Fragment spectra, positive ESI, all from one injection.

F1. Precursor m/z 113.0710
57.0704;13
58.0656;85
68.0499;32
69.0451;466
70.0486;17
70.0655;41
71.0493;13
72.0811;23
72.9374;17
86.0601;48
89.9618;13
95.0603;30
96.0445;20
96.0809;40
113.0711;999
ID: Ion C5H9N2O+, likely [M+H]+ of C5H8N2O; structure open. (p = 0.93). It comes off at 6.4 min.
Chance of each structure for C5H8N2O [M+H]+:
morpholine-4-carbonitrile, N#CN1CCOCC1 (46%)
OCCn1ccnc1 (8%)
2,3,7,7a-tetrahydroimidazo[5,1-b][1,3]oxazole, C1=NCC2OCCN12 (3%)
something else (43%)
Peaks:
113.0711 C5H9N2O+ (precursor)
96.0445 C5H6NO+
95.0603 C5H7N2+
86.0601 C4H8NO+
70.0655 C4H8N+
69.0451 C3H5N2+
68.0499 C4H6N+
58.0656 C3H8N+

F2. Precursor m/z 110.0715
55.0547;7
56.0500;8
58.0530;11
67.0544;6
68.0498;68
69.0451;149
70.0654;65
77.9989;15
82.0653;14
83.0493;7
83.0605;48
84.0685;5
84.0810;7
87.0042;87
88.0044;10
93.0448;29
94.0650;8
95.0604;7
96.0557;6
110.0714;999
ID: Composition C5H8N3+; not identified further. (p = 1.00). It comes off at 7.0 min.
Peaks:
110.0714 C5H8N3+ (precursor)
93.0448 C5H5N2+
83.0605 C4H7N2+
70.0654 C4H8N+
69.0451 C3H5N2+
68.0498 C4H6N+
56.0500 C3H6N+
55.0547 C4H7+

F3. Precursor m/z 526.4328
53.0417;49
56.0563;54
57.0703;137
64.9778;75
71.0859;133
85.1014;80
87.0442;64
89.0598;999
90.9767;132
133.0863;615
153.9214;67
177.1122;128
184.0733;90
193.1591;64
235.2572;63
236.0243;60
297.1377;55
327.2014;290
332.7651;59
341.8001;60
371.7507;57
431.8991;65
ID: Ion C27H60NO8+, likely [M+NH4]+ of C27H56O8; structure open. Likely class: Organooxygen compounds. (p = 0.93). It comes off at 6.5 min.
Chance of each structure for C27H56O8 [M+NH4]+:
CCCCCCCCCCCCCOCCOCCOCCOCCOCCOCCOCCO (19%)
CCCCCCCCCCCC(C)OCCOCCOCCOCCOCCOCCOCCO (in silico) (10%)
something else (71%)
Peaks:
327.2014 C14H31O8+
193.1591 C13H21O+
87.0442 C4H7O2+
85.1014 C6H13+
71.0859 C5H11+
57.0703 C4H9+

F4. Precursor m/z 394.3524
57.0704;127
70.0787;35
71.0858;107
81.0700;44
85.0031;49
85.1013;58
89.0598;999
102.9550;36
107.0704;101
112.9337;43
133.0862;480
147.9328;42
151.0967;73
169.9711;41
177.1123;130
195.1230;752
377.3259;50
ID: Ion C21H48NO5+, likely [M+NH4]+ of C21H44O5; structure open. Likely class: Organooxygen compounds. (p = 0.97). It comes off at 6.6 min.
Chance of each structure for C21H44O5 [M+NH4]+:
2-[2-[2-(2-tridecoxyethoxy)ethoxy]ethoxy]ethanol, CCCCCCCCCCCCCOCCOCCOCCOCCO (13%)
2-[2-[2-(2-tridecan-7-yloxyethoxy)ethoxy]ethoxy]ethanol, CCCCCCC(CCCCCC)OCCOCCOCCOCCO (6%)
CCCCCCCCCCCC(C)OCCOCCOCCOCCO (in silico) (4%)
something else (77%)
Peaks:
377.3259 C21H45O5+
195.1230 C8H19O5+
151.0967 C6H15O4+
107.0704 C4H11O3+
85.1013 C6H13+
81.0700 C6H9+
71.0858 C5H11+
57.0704 C4H9+

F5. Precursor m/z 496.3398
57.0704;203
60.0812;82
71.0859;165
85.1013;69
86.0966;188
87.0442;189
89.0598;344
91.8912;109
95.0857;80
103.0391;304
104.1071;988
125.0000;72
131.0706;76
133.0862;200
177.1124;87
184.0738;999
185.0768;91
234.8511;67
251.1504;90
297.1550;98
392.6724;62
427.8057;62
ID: [M+H]+ of LPC 16:0, C24H50NO7P (rule-based lipid annotation). It comes off at 6.3 min.
Peaks:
184.0738 C5H15NO4P+
131.0706 C6H11O3+
125.0000 C2H6O4P+
104.1071 C5H14NO+
103.0391 C4H7O3+
95.0857 C7H11+
87.0442 C4H7O2+
86.0966 C5H12N+
85.1013 C6H13+
71.0859 C5H11+
60.0812 C3H10N+
57.0704 C4H9+

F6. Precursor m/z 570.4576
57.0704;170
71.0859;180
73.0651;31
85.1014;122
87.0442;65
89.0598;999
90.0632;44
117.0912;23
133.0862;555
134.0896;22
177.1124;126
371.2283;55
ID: Ion C29H64NO9+, likely [M+NH4]+ of C29H60O9; structure open. Likely class: Organooxygen compounds. (p = 0.93). It comes off at 6.3 min.
Chance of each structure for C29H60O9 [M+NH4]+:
CCCCCCCCCCCC(C)OCCOCCOCCOCCOCCOCCOCCOCCO (26%)
CCCCCCCCCCCCCOCCOCCOCCOCCOCCOCCOCCOCCO (14%)
CCCCCCCCCCC(CC)OCCOCCOCCOCCOCCOCCOCCOCCO (in silico) (4%)
CCCCCCC(CCCCCC)OCCOCCOCCOCCOCCOCCOCCOCCO (in silico) (3%)
something else (53%)
Peaks:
371.2283 C16H35O9+
177.1124 C8H17O4+
133.0862 C6H13O3+
89.0598 C4H9O2+
87.0442 C4H7O2+
85.1014 C6H13+
71.0859 C5H11+
57.0704 C4H9+

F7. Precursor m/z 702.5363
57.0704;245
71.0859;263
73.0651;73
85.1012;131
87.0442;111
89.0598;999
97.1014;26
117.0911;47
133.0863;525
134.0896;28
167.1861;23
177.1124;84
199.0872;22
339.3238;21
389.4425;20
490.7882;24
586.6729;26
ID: Ion C35H76NO12+, likely [M+NH4]+ of C35H72O12; structure open. Likely class: Organooxygen compounds. (p = 0.95). It comes off at 6.3 min.
Chance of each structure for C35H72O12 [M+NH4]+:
CCCCCCCCCCCCCOCCOCCOCCOCCOCCOCCOCCOCCOCCOCCOCCO (30%)
CC(C)CCCCCCCCCCOCCOCCOCCOCCOCCOCCOCCOCCOCCOCCOCCO (8%)
something else (62%)
Peaks:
177.1124 C8H17O4+
133.0863 C6H13O3+
117.0911 C6H13O2+
89.0598 C4H9O2+
87.0442 C4H7O2+
85.1012 C6H13+
73.0651 C4H9O+
71.0859 C5H11+
57.0704 C4H9+

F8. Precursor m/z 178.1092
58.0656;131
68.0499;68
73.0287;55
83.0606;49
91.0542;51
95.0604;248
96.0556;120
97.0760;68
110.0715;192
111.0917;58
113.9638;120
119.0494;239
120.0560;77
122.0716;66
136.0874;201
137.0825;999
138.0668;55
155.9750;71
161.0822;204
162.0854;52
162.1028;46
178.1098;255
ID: Composition C8H12N5+; not identified further. (p = 1.00). It comes off at 7.0 min.
Peaks:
178.1098 C8H12N5+ (precursor)
161.0822 C8H9N4+
137.0825 C6H9N4+
136.0874 C7H10N3+
122.0716 C6H8N3+
120.0560 C6H6N3+
111.0917 C6H11N2+
110.0715 C5H8N3+
97.0760 C5H9N2+
96.0556 C4H6N3+
95.0604 C5H7N2+
83.0606 C4H7N2+
68.0499 C4H6N+
58.0656 C3H8N+

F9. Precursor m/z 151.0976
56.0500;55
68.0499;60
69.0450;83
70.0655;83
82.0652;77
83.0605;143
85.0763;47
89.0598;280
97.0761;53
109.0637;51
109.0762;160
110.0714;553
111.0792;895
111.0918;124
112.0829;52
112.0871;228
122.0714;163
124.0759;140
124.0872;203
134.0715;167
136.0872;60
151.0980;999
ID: Composition C7H11N4+; not identified further. (p = 0.99). It comes off at 7.0 min.
Peaks:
151.0980 C7H11N4+ (precursor)
134.0715 C7H8N3+
124.0872 C6H10N3+
122.0714 C6H8N3+
112.0871 C5H10N3+
111.0918 C6H11N2+
110.0714 C5H8N3+
109.0762 C6H9N2+
97.0761 C5H9N2+
85.0763 C4H9N2+
83.0605 C4H7N2+
82.0652 C5H8N+
70.0655 C4H8N+
69.0450 C3H5N2+
68.0499 C4H6N+
56.0500 C3H6N+

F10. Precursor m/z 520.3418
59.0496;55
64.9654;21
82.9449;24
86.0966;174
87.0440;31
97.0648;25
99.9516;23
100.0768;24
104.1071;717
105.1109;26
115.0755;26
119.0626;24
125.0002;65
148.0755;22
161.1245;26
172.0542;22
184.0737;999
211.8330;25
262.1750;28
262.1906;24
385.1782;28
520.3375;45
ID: LPC 18:2, C26H50NO7P, [M+H]+; lysophosphatidylcholine by its class-specific fragments. The chain is known only by its carbons and double bonds. It comes off at 6.2 min.
Peaks:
520.3375 C26H51NO7P+ (precursor)
184.0737 C5H15NO4P+
125.0002 C2H6O4P+
104.1071 C5H14NO+
86.0966 C5H12N+
59.0496 C3H7O+

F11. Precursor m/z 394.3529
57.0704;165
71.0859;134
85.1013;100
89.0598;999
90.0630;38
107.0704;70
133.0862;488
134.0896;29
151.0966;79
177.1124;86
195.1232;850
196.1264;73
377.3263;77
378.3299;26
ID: Ion C21H48NO5+, likely [M+NH4]+ of C21H44O5; structure open. Likely class: Organooxygen compounds. (p = 0.99). It comes off at 6.4 min.
Chance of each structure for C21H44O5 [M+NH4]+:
2-[2-[2-(2-tridecoxyethoxy)ethoxy]ethoxy]ethanol, CCCCCCCCCCCCCOCCOCCOCCOCCO (30%)
2-[2-[2-[2-(11-methyldodecoxy)ethoxy]ethoxy]ethoxy]ethanol, CC(C)CCCCCCCCCCOCCOCCOCCOCCO (5%)
something else (65%)
Peaks:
377.3263 C21H45O5+
195.1232 C8H19O5+
151.0966 C6H15O4+
107.0704 C4H11O3+
85.1013 C6H13+
71.0859 C5H11+
57.0704 C4H9+

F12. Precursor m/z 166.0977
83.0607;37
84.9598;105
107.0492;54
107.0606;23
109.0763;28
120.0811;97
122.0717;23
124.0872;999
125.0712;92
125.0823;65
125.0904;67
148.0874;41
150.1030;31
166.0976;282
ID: Composition C8H12N3O+; not identified further. (p = 0.99). It comes off at 6.9 min.
Peaks:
166.0976 C8H12N3O+ (precursor)
148.0874 C8H10N3+
125.0712 C6H9N2O+
124.0872 C6H10N3+
107.0492 C7H7O+

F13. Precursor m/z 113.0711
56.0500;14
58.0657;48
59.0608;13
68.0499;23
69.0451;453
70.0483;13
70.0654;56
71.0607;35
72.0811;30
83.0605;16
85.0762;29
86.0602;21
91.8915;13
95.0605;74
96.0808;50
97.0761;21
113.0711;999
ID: Composition C5H9N2O+; not identified further. (p = 1.00). It comes off at 6.9 min.
Peaks:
113.0711 C5H9N2O+ (precursor)
95.0605 C5H7N2+
86.0602 C4H8NO+
85.0762 C4H9N2+
71.0607 C3H7N2+
70.0654 C4H8N+
69.0451 C3H5N2+
68.0499 C4H6N+
58.0657 C3H8N+

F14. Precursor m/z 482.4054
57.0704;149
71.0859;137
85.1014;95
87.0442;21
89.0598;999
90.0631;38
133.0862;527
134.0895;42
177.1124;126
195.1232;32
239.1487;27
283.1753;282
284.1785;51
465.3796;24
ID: Ion C25H56NO7+, likely [M+NH4]+ of C25H52O7; structure open. Likely class: Organooxygen compounds. (p = 1.00). It comes off at 6.4 min.
Chance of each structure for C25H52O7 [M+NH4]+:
CCCCCCCCCCCCCOCCOCCOCCOCCOCCOCCO (30%)
CC(C)CCCCCCCCCCOCCOCCOCCOCCOCCOCCO (11%)
something else (59%)
Peaks:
283.1753 C12H27O7+
85.1014 C6H13+
71.0859 C5H11+
57.0704 C4H9+

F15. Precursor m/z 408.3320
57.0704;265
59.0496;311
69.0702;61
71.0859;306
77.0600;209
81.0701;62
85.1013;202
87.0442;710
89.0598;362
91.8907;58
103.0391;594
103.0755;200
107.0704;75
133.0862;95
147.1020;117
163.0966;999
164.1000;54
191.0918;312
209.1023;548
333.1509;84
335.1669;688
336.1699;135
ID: Ion C21H46NO6+, likely [M+NH4]+ of C21H42O6; structure open. (p = 0.96). It comes off at 6.3 min.
Chance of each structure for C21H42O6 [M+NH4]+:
2-[2-[2-(2-tridecoxyethoxy)ethoxy]ethoxy]acetic acid, CCCCCCCCCCCCCOCCOCCOCCOCC(=O)O (30%)
something else (70%)
Peaks:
209.1023 C8H17O6+
191.0918 C8H15O5+
163.0966 C7H15O4+
147.1020 C7H15O3+
107.0704 C4H11O3+
103.0755 C5H11O2+
103.0391 C4H7O3+
87.0442 C4H7O2+
85.1013 C6H13+
81.0701 C6H9+
77.0600 C3H9O2+
71.0859 C5H11+
69.0702 C5H9+
59.0496 C3H7O+
57.0704 C4H9+

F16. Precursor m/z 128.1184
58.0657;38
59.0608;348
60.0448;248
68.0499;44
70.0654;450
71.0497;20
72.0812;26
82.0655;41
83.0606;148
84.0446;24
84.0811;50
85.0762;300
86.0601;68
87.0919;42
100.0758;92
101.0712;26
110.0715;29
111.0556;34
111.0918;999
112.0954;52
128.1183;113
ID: Composition C6H14N3+; not identified further. (p = 1.00). It comes off at 6.9 min.
Chance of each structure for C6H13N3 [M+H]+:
2-(2-methyl-4,5-dihydroimidazol-1-yl)ethanamine, CC1=NCCN1CCN (10%)
something else (90%)
Peaks:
128.1183 C6H14N3+ (precursor)
111.0918 C6H11N2+
87.0919 C4H11N2+
85.0762 C4H9N2+
84.0811 C5H10N+
83.0606 C4H7N2+
82.0655 C5H8N+
70.0654 C4H8N+
68.0499 C4H6N+
59.0608 C2H7N2+

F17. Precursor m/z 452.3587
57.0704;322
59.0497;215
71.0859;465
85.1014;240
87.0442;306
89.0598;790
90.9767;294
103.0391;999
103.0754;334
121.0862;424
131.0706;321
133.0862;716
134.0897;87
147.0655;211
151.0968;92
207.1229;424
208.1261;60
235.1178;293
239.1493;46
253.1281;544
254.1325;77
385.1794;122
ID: Ion C23H50NO7+, likely [M+NH4]+ of C23H46O7; structure open. Likely class: Carboxylic acids and derivatives. (p = 0.98). It comes off at 6.3 min.
Chance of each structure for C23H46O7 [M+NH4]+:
CCCCCCCCCCCCCOCCOCCOCCOCCOCC(=O)O (30%)
CCCCCCCCCCCCCOC(=O)COCCOCCOCCOCCO (18%)
something else (52%)
Peaks:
253.1281 C10H21O7+
239.1493 C10H23O6+
235.1178 C10H19O6+
207.1229 C9H19O5+
151.0968 C6H15O4+
147.0655 C6H11O4+
133.0862 C6H13O3+
131.0706 C6H11O3+
121.0862 C5H13O3+
103.0754 C5H11O2+
103.0391 C4H7O3+
89.0598 C4H9O2+
87.0442 C4H7O2+
85.1014 C6H13+
71.0859 C5H11+
59.0497 C3H7O+
57.0704 C4H9+

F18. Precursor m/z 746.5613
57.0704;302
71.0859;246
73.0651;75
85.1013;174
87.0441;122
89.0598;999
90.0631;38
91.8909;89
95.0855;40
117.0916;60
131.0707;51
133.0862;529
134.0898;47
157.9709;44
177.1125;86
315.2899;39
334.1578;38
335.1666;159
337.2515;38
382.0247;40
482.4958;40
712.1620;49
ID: Ion C37H80NO13+, likely [M+NH4]+ of C37H76O13; structure open. Likely class: Organooxygen compounds. (p = 0.95). It comes off at 6.2 min.
Chance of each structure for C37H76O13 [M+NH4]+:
CCCCCCCCCCCCCOCCOCCOCCOCCOCCOCCOCCOCCOCCOCCOCCOCCO (30%)
CC(C)CCCCCCCCCCOCCOCCOCCOCCOCCOCCOCCOCCOCCOCCOCCOCCO (6%)
something else (64%)
Peaks:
177.1125 C8H17O4+
133.0862 C6H13O3+
131.0707 C6H11O3+
117.0916 C6H13O2+
89.0598 C4H9O2+
87.0441 C4H7O2+
85.1013 C6H13+
73.0651 C4H9O+
71.0859 C5H11+
57.0704 C4H9+

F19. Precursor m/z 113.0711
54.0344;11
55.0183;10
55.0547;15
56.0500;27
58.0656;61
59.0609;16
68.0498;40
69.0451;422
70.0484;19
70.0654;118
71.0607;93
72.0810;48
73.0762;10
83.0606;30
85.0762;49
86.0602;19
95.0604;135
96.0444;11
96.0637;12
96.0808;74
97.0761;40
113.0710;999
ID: Ion C5H9N2O+, likely [M+H]+ of C5H8N2O; structure open. (p = 0.84). It comes off at 7.0 min.
Chance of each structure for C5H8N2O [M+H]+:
OCCn1ccnc1 (25%)
something else (75%)
Peaks:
113.0710 C5H9N2O+ (precursor)
95.0604 C5H7N2+
86.0602 C4H8NO+
85.0762 C4H9N2+
83.0606 C4H7N2+
71.0607 C3H7N2+
70.0654 C4H8N+
69.0451 C3H5N2+
68.0498 C4H6N+
58.0656 C3H8N+
56.0500 C3H6N+

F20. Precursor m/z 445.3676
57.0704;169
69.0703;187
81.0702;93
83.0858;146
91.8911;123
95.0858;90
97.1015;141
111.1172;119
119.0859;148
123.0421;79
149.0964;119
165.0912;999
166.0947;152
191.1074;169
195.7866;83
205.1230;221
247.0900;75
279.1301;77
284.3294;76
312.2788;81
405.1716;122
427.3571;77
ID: Composition C29H49O3+; not identified further. (p = 1.00). It comes off at 7.1 min.
Peaks:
427.3571 C29H47O2+
205.1230 C13H17O2+
191.1074 C12H15O2+
165.0912 C10H13O2+
149.0964 C10H13O+
119.0859 C9H11+
111.1172 C8H15+
97.1015 C7H13+
95.0858 C7H11+
83.0858 C6H11+
81.0702 C6H9+
69.0703 C5H9+
57.0704 C4H9+

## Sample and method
Sample origin: Homo sapiens
Mass spectrometer: Q Exactive
Study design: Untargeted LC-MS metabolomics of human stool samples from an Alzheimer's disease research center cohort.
This injection: material: stool
Data set: U19 Stanford ADRC Samples
MassIVE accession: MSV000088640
